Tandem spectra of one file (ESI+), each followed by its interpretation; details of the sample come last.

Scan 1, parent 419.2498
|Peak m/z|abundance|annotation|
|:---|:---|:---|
|72.0810|100|C4H10N+|
|73.0843|4||
|86.0964|5|C5H12N+|
|116.0706|8|C5H10NO2+|
|143.0816|9|C6H11N2O2+|
|161.0920|8|C6H13N2O3+|
|171.0764|20|C7H11N2O3+|
|188.0708|8|C11H10NO2+|
|189.0872|13|C7H13N2O4+|
|205.0974|4|C11H13N2O2+|
|231.1702|23|C11H23N2O3+ loss of C7H12N2O4|
|270.1446|23|C12H20N3O4+ loss of C6H15NO3|
What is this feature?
C18H35N4O7+; most likely C18H34N4O7 as [M+H]+. No structure assigned. Class: Carboxylic acids and derivatives. Elutes at 2.2 min.
Candidates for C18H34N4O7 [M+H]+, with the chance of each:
- CC(C)CC(NC(=O)C(NC(=O)C(NC(=O)C(N)CO)C(C)O)C(C)C)C(=O)O, p=0.22
- CCC(C)C(NC(=O)C(NC(=O)C(NC(=O)C(N)CO)C(C)O)C(C)C)C(=O)O (in silico), p=0.03
- other, p=0.75

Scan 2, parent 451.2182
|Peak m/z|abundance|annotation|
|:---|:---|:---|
|70.0654|82|C4H8N+|
|86.0965|5|C5H12N+|
|120.0809|11|C8H10N+|
|199.1080|6|C9H15N2O3+|
|207.1129|21|C11H15N2O2+|
|217.1182|100|C9H17N2O4+|
|218.1218|11||
Annotation?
Ion formula C21H31N4O7+; adduct and structure open. Class: Polypeptides. Elutes at 2.3 min.

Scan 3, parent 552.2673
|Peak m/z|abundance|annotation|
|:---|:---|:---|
|70.0654|100|C4H8N+|
|120.0809|7|C8H10N+|
|171.1128|31|C8H15N2O2+|
|185.0923|7|C8H13N2O3+|
|199.1081|35|C9H15N2O3+|
|203.1029|7|C8H15N2O4+|
|207.1129|23|C11H15N2O2+|
|221.1131|11|C8H17N2O5+|
|282.1447|12|C13H20N3O4+|
|300.1552|9|C13H22N3O5+|
|318.1658|47|C13H24N3O6+|
|319.1693|8||
Annotation?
C25H38N5O9+; most likely C25H37N5O9 as [M+H]+. No structure assigned. Class: Polypeptides. Elutes at 2.3 min.
Candidates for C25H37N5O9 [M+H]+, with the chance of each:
- CC(O)C(NC(=O)C(NC(=O)C1CCCN1C(=O)C(Cc1ccccc1)NC(=O)C(N)CO)C(C)O)C(=O)O (in silico), p=0.20
- other, p=0.80

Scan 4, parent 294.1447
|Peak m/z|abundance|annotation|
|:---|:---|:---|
|72.0810|27|C4H10N+|
|87.0553|23|C3H7N2O+|
|120.0809|74|C8H10N+ loss of C6H10N2O4|
|121.0649|17|C8H9O+ loss of C6H11N3O3|
|136.0760|15||
|175.0867|72|C10H11N2O+ loss of C4H9NO3|
|180.1020|58|C10H14NO2+ loss of C4H6N2O2|
|196.0972|25||
|200.0709|100|C12H10NO2+ loss of C2H10N2O2|
|201.0742|13||
|234.1236|28|C12H16N3O2+ loss of C2H4O2|
|235.1076|50|C12H15N2O3+ loss of C2H5NO|
|260.0916|68||
|277.1182|21|C14H17N2O4+ loss of NH3|
Identity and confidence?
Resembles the [M+H]+ spectrum of asparaginyl-phenylalanine (NC(=O)CC(N)C(=O)NC(Cc1ccccc1)C(=O)O, m/z 280.1292); the precursor differs by +CH2. Ion C14H20N3O4+, neutral C14H19N3O4. Suggests one more CH2 (methylated form or homolog). The formula is firmer than the structure. Elutes at 2.3 min.

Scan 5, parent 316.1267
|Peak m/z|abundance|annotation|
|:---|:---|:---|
|60.0811|5|C3H10N+|
|70.0653|8|C4H8N+|
|72.0809|10|C4H10N+|
|85.0285|13|C4H5O2+|
|86.0965|32|C5H12N+|
|132.1022|7|C6H14NO2+ loss of C8H5N2NaO2|
|136.0759|6|C8H10NO+ loss of C6H9N2NaO3|
|146.1175|5|C7H16NO2+ loss of C7H3N2NaO2|
|157.0860|8|C8H13O3+ loss of C6H6N3NaO|
|159.1130|14|C7H15N2O2+ loss of C7H4NNaO2|
|175.0965|8|C8H15O4+ loss of C6H4N3Na|
|187.1080|8|C8H15N2O3+ loss of C6H4NNaO|
|199.1810|9||
|316.1266|100|precursor|
Annotation?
C14H19N3NaO4+; most likely C14H19N3O4 as [M+Na]+. No structure assigned. Class: Carboxylic acids and derivatives. Another ion of the same compound would help confirm this. Elutes at 2.3 min.

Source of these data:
Organism or sample type: Homo sapiens
MS platform: Q Exactive
Study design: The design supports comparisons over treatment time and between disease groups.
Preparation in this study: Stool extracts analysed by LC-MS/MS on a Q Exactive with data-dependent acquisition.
Time: week 0
Clinical group: Crohn's disease
Material: feces
Study: Untargeted Metabolomics Samples UCSD
